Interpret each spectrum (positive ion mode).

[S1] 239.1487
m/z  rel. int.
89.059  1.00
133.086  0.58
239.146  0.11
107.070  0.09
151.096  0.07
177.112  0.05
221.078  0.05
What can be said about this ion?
The ion is C10H23O6+. Class: Organooxygen compounds. May be an in-source fragment. Retention 2.0 min.
Fragment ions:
89.059: C4H9O2+
107.070: C4H11O3+
133.086: C6H13O3+
151.096: C6H15O4+ (C4H8O2 lost)
177.112: C8H17O4+ (C2H6O2 lost)
239.146: C10H23O6+ precursor

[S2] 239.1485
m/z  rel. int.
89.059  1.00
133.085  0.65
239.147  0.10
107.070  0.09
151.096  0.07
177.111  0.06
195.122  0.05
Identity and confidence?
The ion is C10H23O6+. Class: Organooxygen compounds. May be an in-source fragment. Retention 2.0 min.
Fragment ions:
89.059: C4H9O2+
107.070: C4H11O3+
133.085: C6H13O3+
151.096: C6H15O4+ (C4H8O2 lost)
177.111: C8H17O4+ (C2H6O2 lost)
195.122: C8H19O5+ (C2H4O lost)
239.147: C10H23O6+ precursor

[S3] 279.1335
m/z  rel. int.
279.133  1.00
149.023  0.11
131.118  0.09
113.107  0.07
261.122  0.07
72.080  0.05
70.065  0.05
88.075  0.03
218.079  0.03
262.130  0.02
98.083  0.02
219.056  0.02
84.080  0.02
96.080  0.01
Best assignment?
Tentative composition C14H19N2O4+. Retention 2.1 min.
Possible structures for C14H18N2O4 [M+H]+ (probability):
2-[4-(2-hydroxyethyl)piperazine-1-carbonyl]benzoic acid, O=C(O)c1ccccc1C(=O)N1CCN(CCO)CC1, p=0.24
N-(4-acetamidobutyl)-1,3-benzodioxole-5-carboxamide, CC(=O)NCCCCNC(=O)c1ccc2c(c1)OCO2, p=0.04
something else, p=0.72
Fragment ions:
70.065: C4H8N+
72.080: C4H10N+
84.080: C5H10N+
88.075: C4H10NO+
96.080: C6H10N+
113.107: C6H13N2+
131.118: C6H15N2O+
149.023: C8H5O3+
261.122: C14H17N2O3+ (H2O lost)
262.130: C14H18N2O3+•
279.133: C14H19N2O4+ precursor

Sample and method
Source given for the study: environmental samples
Acquired on: LTQ Orbitrap Elite
Study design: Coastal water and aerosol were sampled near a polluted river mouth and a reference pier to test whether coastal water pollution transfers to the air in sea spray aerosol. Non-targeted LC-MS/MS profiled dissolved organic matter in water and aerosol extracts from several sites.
Site: Border Field
Latitude and longitude as deposited: 32.54 N, 117.12 W
Method: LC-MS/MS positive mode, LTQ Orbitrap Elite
Material: aerosol
Setting: coastal air
Dataset: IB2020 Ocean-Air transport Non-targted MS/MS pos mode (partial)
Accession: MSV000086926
